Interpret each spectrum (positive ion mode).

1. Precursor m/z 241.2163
Intermediate (5 to 25%) at m/z 55.055 [C4H7+] / 57.071 [C4H9+] / 67.055 [C5H7+] / 69.071 [C5H9+] / 71.050 [C4H7O+] / 83.086 [C6H11+] / 93.070 [C7H9+] / 101.060 [C5H9O2+] / 107.086 [C8H11+] / 121.101 [C9H13+] / 123.117 [C9H15+] / 135.116 / 149.133 / 205.196 [C15H25+ (2 H2O lost)].
Dominant (over 25%) at m/z 81.070 [C6H9+] / 95.086 [C7H11+] / 109.102 [C8H13+] / 241.217 [C15H29O2+ (precursor)].
Composition C15H29O2+; not identified further. RT = 5.4 min

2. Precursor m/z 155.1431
Intermediate (5 to 25%) at m/z 55.055 [C4H7+] / 69.071 [C5H9+ (C5H10O lost)] / 71.050 [C4H7O+ (C6H12 lost)] / 79.055 [C6H7+ (C4H12O lost)] / 95.086 [C7H11+ (C3H8O lost)] / 109.065 / 109.102 [C8H13+ (C2H6O lost)] / 113.097 [C7H13O+ (C3H6 lost)] / 123.117 [C9H15+ (CH4O lost)] / 131.975 / 137.096 / 155.143 [C10H19O+ (precursor)].
Dominant (over 25%) at m/z 67.055 [C5H7+ (C5H12O lost)] / 72.938 / 81.071 [C6H9+ (C4H10O lost)] / 85.065 [C5H9O+ (C5H10 lost)] / 99.081 [C6H11O+ (C4H8 lost)] / 113.964.
C10H19O+; most likely C10H18O as [M+H]+. No structure assigned. RT = 5.8 min

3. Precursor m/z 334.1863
Intermediate (5 to 25%) at m/z 57.034 [C3H5O+] / 59.050 [C3H7O+] / 81.071 [C6H9+] / 95.086 [C7H11+] / 111.044 [C6H7O2+] / 111.081 [C7H11O+] / 131.070 [C6H11O3+] / 137.096 [C9H13O+] / 149.060 [C9H9O2+] / 169.087 [C9H13O3+].
Dominant (over 25%) at m/z 69.071 [C5H9+] / 97.065 [C6H9O+] / 99.045 [C5H7O2+] / 101.060 [C5H9O2+] / 109.065 [C7H9O+] / 113.060 [C6H9O2+] / 115.076 [C6H11O2+] / 123.081 [C8H11O+].
C15H28NO7+; most likely C15H24O7 as [M+NH4]+. No structure assigned. RT = 5.6 min.
Ranked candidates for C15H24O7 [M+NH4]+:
- CC1(C)OCC(C2OC(C)(C)OC2C2OC(C)(C)OC2=O)O1 11%
- other 89%

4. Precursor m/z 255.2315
Intermediate (5 to 25%) at m/z 55.055 [C4H7+] / 57.071 [C4H9+] / 67.055 [C5H7+] / 69.071 [C5H9+] / 83.086 [C6H11+] / 93.071 [C7H9+] / 97.066 [C6H9O+] / 97.102 [C7H13+] / 107.086 [C8H11+] / 111.045 / 123.117 [C9H15+] / 135.117 [C10H15+] / 173.133.
Dominant (over 25%) at m/z 81.071 [C6H9+] / 95.086 [C7H11+] / 109.102 [C8H13+] / 121.102 [C9H13+] / 255.232 [C16H31O2+ (precursor)].
Composition C16H31O2+; not identified further. RT = 5.7 min

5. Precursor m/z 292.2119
Intermediate (5 to 25%) at m/z 57.071 [C4H9+] / 107.111 / 123.117 [C9H15+] / 125.133 [C9H17+] / 131.070 [C6H11O3+] / 143.143 [C9H19O+] / 155.143 [C10H19O+] / 181.095.
Dominant (over 25%) at m/z 69.071 [C5H9+] / 83.086 [C6H11+] / 185.154 [C11H21O2+].
Composition C14H30NO5+; not identified further. Likely class: Carboxylic acids and derivatives. RT = 5.5 min

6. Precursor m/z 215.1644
Minor (up to 5%) at m/z 71.050 / 73.066 / 79.055 / 95.086 / 123.081 / 125.133.
Intermediate (5 to 25%) at m/z 55.055 [C4H7+] / 57.071 [C4H9+] / 67.055 [C5H7+] / 85.065 [C5H9O+] / 113.097 [C7H13O+] / 123.117 [C9H15+ (C3H8O3 lost)] / 155.143 [C10H19O+ (C2H4O2 lost)] / 185.154 [C11H21O2+ (CH2O lost)].
Dominant (over 25%) at m/z 69.071 [C5H9+] / 81.071 [C6H9+] / 83.086 [C6H11+] / 99.081 [C6H11O+].
Composition C12H23O3+; not identified further. RT = 5.8 min

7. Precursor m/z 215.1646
Minor (up to 5%) at m/z 59.050 / 71.050 / 79.055 / 95.086 / 97.065 [C6H9O+].
Intermediate (5 to 25%) at m/z 55.055 [C4H7+] / 57.071 [C4H9+] / 67.055 [C5H7+] / 85.066 [C5H9O+] / 99.081 [C6H11O+] / 113.097 [C7H13O+] / 123.081 / 123.117 [C9H15+ (C3H8O3 lost)] / 155.143 [C10H19O+ (C2H4O2 lost)] / 185.154 [C11H21O2+ (CH2O lost)].
Dominant (over 25%) at m/z 69.071 [C5H9+] / 81.071 [C6H9+] / 83.086 [C6H11+].
Composition C12H23O3+; not identified further. RT = 5.5 min

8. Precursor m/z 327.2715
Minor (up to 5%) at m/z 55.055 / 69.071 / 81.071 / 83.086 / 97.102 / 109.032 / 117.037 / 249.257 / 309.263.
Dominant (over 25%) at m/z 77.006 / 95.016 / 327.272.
No confident match or formula. RT = 5.6 min

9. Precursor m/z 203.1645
Minor (up to 5%) at m/z 71.086 / 105.070 / 119.086 / 133.101 / 161.133 / 185.133.
Intermediate (5 to 25%) at m/z 55.055 [C4H7+] / 57.071 [C4H9+] / 59.050 [C3H7O+] / 143.143 [C9H19O+ (C2H4O2 lost)].
Dominant (over 25%) at m/z 69.071 [C5H9+] / 83.086 [C6H11+].
C11H23O3+; most likely C11H22O3 as [M+H]+. No structure assigned. RT = 5.8 min

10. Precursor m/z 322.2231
Intermediate (5 to 25%) at m/z 57.071 [C4H9+] / 81.071 [C6H9+] / 83.086 [C6H11+] / 99.081 [C6H11O+] / 123.118 [C9H15+] / 125.133 [C9H17+].
Dominant (over 25%) at m/z 69.071 [C5H9+] / 155.143 [C10H19O+] / 185.154 [C11H21O2+].
C15H32NO6+; most likely C15H28O6 as [M+NH4]+. No structure assigned. RT = 5.6 min.
Ranked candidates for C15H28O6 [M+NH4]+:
- 9-(acetyloxymethoxy)nonoxymethyl acetate, CC(=O)OCOCCCCCCCCCOCOC(C)=O 24%
- other 76%

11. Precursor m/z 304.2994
Minor (up to 5%) at m/z 69.071 / 85.065 / 95.086 / 97.065 / 111.081 / 113.060 / 127.076 / 139.112 / 190.974 / 260.044.
Intermediate (5 to 25%) at m/z 58.066 [C3H8N+] / 212.237 [C14H30N+ (C7H8 lost)].
Dominant (over 25%) at m/z 91.055 [C7H7+] / 304.300 [C21H38N+ (precursor)].
Benzododecinium, CCCCCCCCCCCC[N+](C)(C)Cc1ccccc1 or a close isomer (C21H38N, [M]+). Likely class: Benzene and substituted derivatives. RT = 5.5 min.
Ranked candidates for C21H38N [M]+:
- Benzododecinium, CCCCCCCCCCCC[N+](C)(C)Cc1ccccc1 48%
- other 52%

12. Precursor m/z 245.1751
Minor (up to 5%) at m/z 59.050 / 71.050 / 73.066 / 95.086 / 125.133 [C9H17+] / 141.128.
Intermediate (5 to 25%) at m/z 55.055 [C4H7+] / 57.071 [C4H9+] / 67.055 [C5H7+] / 85.065 [C5H9O+] / 113.097 [C7H13O+].
Dominant (over 25%) at m/z 69.071 [C5H9+] / 81.071 [C6H9+] / 83.086 [C6H11+] / 99.081 [C6H11O+] / 123.117 [C9H15+] / 155.143 [C10H19O+ (C3H6O3 lost)] / 185.154 [C11H21O2+ (C2H4O2 lost)].
Composition C13H25O4+; not identified further. RT = 5.8 min.
Ranked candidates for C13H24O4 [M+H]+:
- 1,4-Nonanediol diacetate, CCCCCC(CCCOC(C)=O)OC(C)=O 23%
- acetyloxymethyl decanoate, CCCCCCCCCC(=O)OCOC(C)=O 3%
- other 74%

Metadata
Study organism: Homo sapiens
Acquired on: Q Exactive
Preparation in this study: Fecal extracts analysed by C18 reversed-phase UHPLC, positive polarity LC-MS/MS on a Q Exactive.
Study design: Human fecal samples collected from participants at several sites over a series of study days, analysed by untargeted LC-MS/MS. This follow-up extends an earlier dataset; the design appears to be a time series per participant, with blanks, standards and wash runs for quality control.
Method: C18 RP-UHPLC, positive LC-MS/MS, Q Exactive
Dataset: SEED - Hyperbaric Follow-Up Nov 2020
